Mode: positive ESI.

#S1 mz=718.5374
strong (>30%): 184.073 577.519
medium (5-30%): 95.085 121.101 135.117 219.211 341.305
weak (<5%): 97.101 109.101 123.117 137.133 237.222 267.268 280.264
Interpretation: The ion is C39H77NO8P+. Class: Glycerophospholipids. (p = 1.00). Retention 21.1 min.
Fragment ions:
  577.519 = C37H69O4+
  341.305 = C21H41O3+
  280.264 = C18H34NO+
  237.222 = C16H29O+
  219.211 = C16H27+
  184.073 = C5H15NO4P+
  135.117 = C10H15+
  123.117 = C9H15+
  121.101 = C9H13+
  109.101 = C8H13+
  97.101 = C7H13+
  95.085 = C7H11+

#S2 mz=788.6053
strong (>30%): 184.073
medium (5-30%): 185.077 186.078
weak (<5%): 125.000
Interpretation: No confident match or formula. Retention 20.8 min.

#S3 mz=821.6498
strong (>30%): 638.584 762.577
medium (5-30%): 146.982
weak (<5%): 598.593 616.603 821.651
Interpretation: Ion C46H91N2NaO6P+, likely [M+Na]+ of C46H91N2O6P; structure open. Class: Sphingolipids. (p = 0.99). Retention 22.6 min.
Fragment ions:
  821.651 = C46H91N2NaO6P+ precursor
  762.577 = C43H82NNaO6P+
  146.982 = C2H5NaO4P+

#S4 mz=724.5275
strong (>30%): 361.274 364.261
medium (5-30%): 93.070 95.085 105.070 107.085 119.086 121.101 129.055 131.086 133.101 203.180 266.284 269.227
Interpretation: The ion is C41H75NO7P+. Class: Glycerophospholipids. (p = 1.00). Retention 20.1 min.
Fragment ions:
  364.261 = C18H39NO4P+
  361.274 = C23H37O3+
  269.227 = C20H29+
  266.284 = C18H36N+
  203.180 = C15H23+
  133.101 = C10H13+
  131.086 = C10H11+
  129.055 = C6H9O3+
  121.101 = C9H13+
  119.086 = C9H11+
  107.085 = C8H11+
  105.070 = C8H9+
  95.085 = C7H11+
  93.070 = C7H9+

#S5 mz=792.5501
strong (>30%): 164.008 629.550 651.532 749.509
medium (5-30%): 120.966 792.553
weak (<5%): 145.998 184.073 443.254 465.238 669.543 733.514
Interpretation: Ion C43H80NNaO8P+, likely [M+Na]+ of C43H80NO8P; structure open. Class: Glycerophospholipids. (p = 0.96). Retention 21.7 min.
Fragment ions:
  792.553 = C43H80NNaO8P+ precursor
  749.509 = C41H75NaO8P+
  651.532 = C41H72NaO4+
  465.238 = C23H39NaO6P+
  164.008 = C2H8NNaO4P+

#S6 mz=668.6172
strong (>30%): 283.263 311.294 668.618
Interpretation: Ion formula probably C41H82NO5+. Retention 23.1 min.
Fragment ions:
  668.618 = C41H82NO5+ precursor
  311.294 = C20H39O2+
  283.263 = C18H35O2+

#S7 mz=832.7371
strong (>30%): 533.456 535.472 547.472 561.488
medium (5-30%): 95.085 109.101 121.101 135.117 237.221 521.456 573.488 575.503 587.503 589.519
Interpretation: Lipid: TG 49:3 (C52H94O6, [M+NH4]+). Retention 26.9 min.
Fragment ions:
  589.519 = C38H69O4+
  587.503 = C38H67O4+
  575.503 = C37H67O4+
  573.488 = C37H65O4+
  561.488 = C36H65O4+
  547.472 = C35H63O4+
  535.472 = C34H63O4+
  533.456 = C34H61O4+
  521.456 = C33H61O4+
  237.221 = C16H29O+
  135.117 = C10H15+
  121.101 = C9H13+
  109.101 = C8H13+
  95.085 = C7H11+

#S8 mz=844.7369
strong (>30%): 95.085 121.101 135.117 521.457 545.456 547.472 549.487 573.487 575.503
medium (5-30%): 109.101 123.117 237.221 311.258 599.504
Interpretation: Lipid: TG 50:4 (C53H94O6, [M+NH4]+). Retention 26.8 min.
Fragment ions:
  599.504 = C39H67O4+
  575.503 = C37H67O4+
  573.487 = C37H65O4+
  549.487 = C35H65O4+
  547.472 = C35H63O4+
  545.456 = C35H61O4+
  521.457 = C33H61O4+
  311.258 = C19H35O3+
  237.221 = C16H29O+
  135.117 = C10H15+
  123.117 = C9H15+
  121.101 = C9H13+
  109.101 = C8H13+
  95.085 = C7H11+

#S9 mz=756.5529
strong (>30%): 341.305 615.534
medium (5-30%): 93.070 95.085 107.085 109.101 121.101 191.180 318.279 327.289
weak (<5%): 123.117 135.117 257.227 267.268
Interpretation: Fragments are those of a phosphatidylethanolamine. Mass fits PE 37:3, C42H78NO8P, as [M+H]+. Retention 21.4 min.
Fragment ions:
  615.534 = C40H71O4+
  341.305 = C21H41O3+
  327.289 = C20H39O3+
  318.279 = C21H36NO+
  267.268 = C18H35O+
  257.227 = C19H29+
  191.180 = C14H23+
  135.117 = C10H15+
  123.117 = C9H15+
  121.101 = C9H13+
  109.101 = C8H13+
  107.085 = C8H11+
  95.085 = C7H11+
  93.070 = C7H9+

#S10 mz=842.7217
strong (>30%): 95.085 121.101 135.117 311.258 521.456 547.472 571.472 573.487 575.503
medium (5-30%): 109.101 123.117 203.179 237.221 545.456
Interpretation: triacylglycerol; TG 50:5; C53H92O6; [M+NH4]+. Retention 26.4 min.
Fragment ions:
  575.503 = C37H67O4+
  573.487 = C37H65O4+
  571.472 = C37H63O4+
  547.472 = C35H63O4+
  545.456 = C35H61O4+
  521.456 = C33H61O4+
  311.258 = C19H35O3+
  237.221 = C16H29O+
  203.179 = C15H23+
  135.117 = C10H15+
  123.117 = C9H15+
  121.101 = C9H13+
  109.101 = C8H13+
  95.085 = C7H11+

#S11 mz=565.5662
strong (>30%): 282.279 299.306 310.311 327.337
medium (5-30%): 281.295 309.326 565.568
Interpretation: The ion is C36H73N2O2+. Class: Fatty Acyls. (p = 1.00). Retention 22.8 min.
Fragment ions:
  565.568 = C36H73N2O2+ precursor
  327.337 = C20H43N2O+
  310.311 = C20H40NO+
  309.326 = C20H41N2+
  299.306 = C18H39N2O+
  282.279 = C18H36NO+
  281.295 = C18H37N2+

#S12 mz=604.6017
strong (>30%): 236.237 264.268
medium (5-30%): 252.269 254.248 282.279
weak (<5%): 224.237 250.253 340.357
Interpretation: Lipid: Cer 40:1;O2 (C40H79NO3, [M+H-H2O]+). Only the total of carbons and double bonds is known. Retention 24.4 min.
Fragment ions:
  282.279 = C18H36NO+
  264.268 = C18H34N+
  254.248 = C16H32NO+
  252.269 = C17H34N+
  236.237 = C16H30N+
  224.237 = C15H30N+

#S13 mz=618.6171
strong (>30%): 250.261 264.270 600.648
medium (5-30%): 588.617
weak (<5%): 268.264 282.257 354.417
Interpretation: Head-group and chain ions give ceramide: Cer 18:1;O2/23:0, C41H81NO3, [M+H-H2O]+. Retention 24.9 min.
Fragment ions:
  264.270 = C18H34N+

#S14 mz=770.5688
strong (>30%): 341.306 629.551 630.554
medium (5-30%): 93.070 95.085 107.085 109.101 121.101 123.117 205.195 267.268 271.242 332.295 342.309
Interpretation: PE 38:3, C43H80NO8P, [M+H]+; phosphatidylethanolamine by its class-specific fragments. Sum composition; the individual chains are not resolved. Retention 22.0 min.
Fragment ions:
  629.551 = C41H73O4+
  341.306 = C21H41O3+
  332.295 = C22H38NO+
  271.242 = C20H31+
  267.268 = C18H35O+
  205.195 = C15H25+
  123.117 = C9H15+
  121.101 = C9H13+
  109.101 = C8H13+
  107.085 = C8H11+
  95.085 = C7H11+
  93.070 = C7H9+

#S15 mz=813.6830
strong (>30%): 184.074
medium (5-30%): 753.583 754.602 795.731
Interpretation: [M+H]+ of SM 42:2;O2, C47H93N2O6P (rule-based lipid annotation). Retention 23.0 min.

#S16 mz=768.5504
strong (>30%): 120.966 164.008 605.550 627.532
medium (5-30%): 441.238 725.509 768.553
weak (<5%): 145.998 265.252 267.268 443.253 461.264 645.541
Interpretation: Lipid PE 36:1 (C41H80NO8P, [M+Na]+); chains and positions are not fixed. (p = 0.97). Retention 22.4 min.
Fragment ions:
  768.553 = C41H80NNaO8P+ precursor
  725.509 = C39H75NaO8P+
  627.532 = C39H72NaO4+
  441.238 = C21H39NaO6P+
  164.008 = C2H8NNaO4P+
  145.998 = C2H6NNaO3P+

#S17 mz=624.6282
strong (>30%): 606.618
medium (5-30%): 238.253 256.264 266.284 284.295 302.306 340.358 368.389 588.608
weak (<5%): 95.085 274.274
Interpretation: C40H81NO3, seen as [M+H]+: Cer 40:0;O2. Class: ceramide. Retention 24.7 min.
Fragment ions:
  606.618 = C40H80NO2+
  588.608 = C40H78NO+
  368.389 = C24H50NO+
  340.358 = C22H46NO+
  302.306 = C18H40NO2+
  284.295 = C18H38NO+
  274.274 = C16H36NO2+
  266.284 = C18H36N+
  256.264 = C16H34NO+
  238.253 = C16H32N+
  95.085 = C7H11+

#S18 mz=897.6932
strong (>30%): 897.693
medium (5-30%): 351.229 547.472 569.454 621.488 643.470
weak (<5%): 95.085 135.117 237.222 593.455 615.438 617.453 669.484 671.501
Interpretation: Ion C57H94NaO6+, likely [M+Na]+ of C57H94O6; structure open. Class: Glycerolipids. (p = 0.94). Retention 26.2 min.
Fragment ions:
  897.693 = C57H94NaO6+ precursor
  669.484 = C43H66NaO4+
  617.453 = C39H62NaO4+
  615.438 = C39H60NaO4+
  547.472 = C35H63O4+
  351.229 = C22H32NaO2+
  237.222 = C16H29O+
  135.117 = C10H15+
  95.085 = C7H11+

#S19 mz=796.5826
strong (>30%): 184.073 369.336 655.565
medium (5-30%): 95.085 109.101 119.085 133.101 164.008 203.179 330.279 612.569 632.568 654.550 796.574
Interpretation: The ion is C45H83NO8P+. Class: Glycerophospholipids. (p = 1.00). Retention 22.4 min.
Fragment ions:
  655.565 = C43H75O4+
  369.336 = C23H45O3+
  330.279 = C22H36NO+
  203.179 = C15H23+
  184.073 = C5H15NO4P+
  133.101 = C10H13+
  119.085 = C9H11+
  109.101 = C8H13+
  95.085 = C7H11+

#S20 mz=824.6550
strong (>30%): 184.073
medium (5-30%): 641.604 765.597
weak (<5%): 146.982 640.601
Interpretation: Lipid PC O-40:4 (C48H90NO7P, [M+H]+); chains and positions are not fixed. (p = 0.91). Retention 22.9 min.
Fragment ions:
  641.604 = C47H77+
  184.073 = C5H15NO4P+

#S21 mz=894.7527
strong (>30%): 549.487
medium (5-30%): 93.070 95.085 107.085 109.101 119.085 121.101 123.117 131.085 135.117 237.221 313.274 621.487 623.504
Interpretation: triacylglycerol; TG 54:7; C57H96O6; [M+NH4]+. Retention 26.8 min.
Fragment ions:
  623.504 = C41H67O4+
  621.487 = C41H65O4+
  549.487 = C35H65O4+
  313.274 = C19H37O3+
  237.221 = C16H29O+
  135.117 = C10H15+
  131.085 = C10H11+
  123.117 = C9H15+
  121.101 = C9H13+
  119.085 = C9H11+
  109.101 = C8H13+
  107.085 = C8H11+
  95.085 = C7H11+
  93.070 = C7H9+

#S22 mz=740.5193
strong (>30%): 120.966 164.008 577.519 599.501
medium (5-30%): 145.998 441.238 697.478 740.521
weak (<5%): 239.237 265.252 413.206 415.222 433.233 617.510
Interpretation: Ion C39H76NNaO8P+, likely [M+Na]+ of C39H76NO8P; structure open. Class: Glycerophospholipids. (p = 0.92). Retention 20.8 min.
Fragment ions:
  740.521 = C39H76NNaO8P+ precursor
  697.478 = C37H71NaO8P+
  599.501 = C37H68NaO4+
  441.238 = C21H39NaO6P+
  164.008 = C2H8NNaO4P+
  145.998 = C2H6NNaO3P+

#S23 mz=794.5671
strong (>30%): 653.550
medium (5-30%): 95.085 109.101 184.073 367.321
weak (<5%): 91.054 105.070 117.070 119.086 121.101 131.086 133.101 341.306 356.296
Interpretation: The ion is C45H81NO8P+. Class: Glycerophospholipids. (p = 1.00). Retention 21.1 min.
Fragment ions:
  653.550 = C43H73O4+
  367.321 = C23H43O3+
  184.073 = C5H15NO4P+
  131.086 = C10H11+
  119.086 = C9H11+
  109.101 = C8H13+
  95.085 = C7H11+
  91.054 = C7H7+

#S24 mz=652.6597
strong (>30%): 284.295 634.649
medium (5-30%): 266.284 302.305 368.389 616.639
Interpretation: Lipid Cer 42:0;O2 (C42H85NO3, [M+H]+), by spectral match. Class: ceramide. Retention 25.5 min.
Fragment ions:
  634.649 = C42H84NO2+
  616.639 = C42H82NO+
  368.389 = C24H50NO+
  302.305 = C18H40NO2+
  284.295 = C18H38NO+
  266.284 = C18H36N+

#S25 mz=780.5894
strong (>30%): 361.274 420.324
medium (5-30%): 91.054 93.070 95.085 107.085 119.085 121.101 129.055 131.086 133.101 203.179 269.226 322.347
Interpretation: The ion is C45H83NO7P+. Class: Glycerophospholipids. (p = 1.00). Retention 23.0 min.
Fragment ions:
  420.324 = C22H47NO4P+
  361.274 = C23H37O3+
  322.347 = C22H44N+
  269.226 = C20H29+
  203.179 = C15H23+
  133.101 = C10H13+
  131.086 = C10H11+
  129.055 = C6H9O3+
  121.101 = C9H13+
  119.085 = C9H11+
  107.085 = C8H11+
  95.085 = C7H11+
  93.070 = C7H9+
  91.054 = C7H7+

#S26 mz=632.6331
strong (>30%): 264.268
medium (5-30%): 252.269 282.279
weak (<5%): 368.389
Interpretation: [M+H-H2O]+ of Cer 18:1;O2/24:0, C42H83NO3 (rule-based lipid annotation). Retention 25.2 min.
Fragment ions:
  282.279 = C18H36NO+
  264.268 = C18H34N+
  252.269 = C17H34N+

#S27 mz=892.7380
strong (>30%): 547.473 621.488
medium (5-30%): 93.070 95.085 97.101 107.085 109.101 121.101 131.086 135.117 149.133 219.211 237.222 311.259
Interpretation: triacylglycerol; TG 54:8; C57H94O6; [M+NH4]+. Retention 26.2 min.
Fragment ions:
  621.488 = C41H65O4+
  547.473 = C35H63O4+
  311.259 = C19H35O3+
  237.222 = C16H29O+
  219.211 = C16H27+
  149.133 = C11H17+
  135.117 = C10H15+
  131.086 = C10H11+
  121.101 = C9H13+
  109.101 = C8H13+
  107.085 = C8H11+
  97.101 = C7H13+
  95.085 = C7H11+
  93.070 = C7H9+

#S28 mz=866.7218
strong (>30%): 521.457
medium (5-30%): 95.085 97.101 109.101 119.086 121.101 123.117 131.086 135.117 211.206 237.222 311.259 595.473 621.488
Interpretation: Level 3: TG 52:7 | C55H92O6 | [M+NH4]+. Retention 26.1 min.
Fragment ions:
  621.488 = C41H65O4+
  595.473 = C39H63O4+
  521.457 = C33H61O4+
  311.259 = C19H35O3+
  237.222 = C16H29O+
  211.206 = C14H27O+
  135.117 = C10H15+
  131.086 = C10H11+
  123.117 = C9H15+
  121.101 = C9H13+
  119.086 = C9H11+
  109.101 = C8H13+
  97.101 = C7H13+
  95.085 = C7H11+

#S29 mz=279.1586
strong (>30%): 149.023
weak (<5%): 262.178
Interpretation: Ion C16H23O4+, likely [M+H]+ of C16H22O4; structure open. Class: Benzene and substituted derivatives. (p = 0.93). Retention 25.0 min.
Fragment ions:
  149.023 = C8H5O3+
Ranked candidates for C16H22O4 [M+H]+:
  Dibutyl phthalate, CCCCOC(=O)c1ccccc1C(=O)OCCCC: 0.29
  Diisobutyl phthalate, CC(C)COC(=O)c1ccccc1C(=O)OCC(C)C: 0.08
  Octyl hydrogen phthalate, CCCCCCCCOC(=O)c1ccccc1C(=O)O: 0.06
  something else: 0.57

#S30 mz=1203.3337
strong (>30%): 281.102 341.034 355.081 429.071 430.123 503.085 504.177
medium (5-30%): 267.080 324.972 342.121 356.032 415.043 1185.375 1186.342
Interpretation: No confident match or formula. Retention 25.8 min.

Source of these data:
Organism: Homo sapiens
MS platform: LTQ Orbitrap Velos
Method: positive ion mode lipidomics, LC-MS/MS
Strain: Huh7 cell line
Treatment: mock infection
Material: cultured cells (lipid extract)
Time: 24 h post infection
Project: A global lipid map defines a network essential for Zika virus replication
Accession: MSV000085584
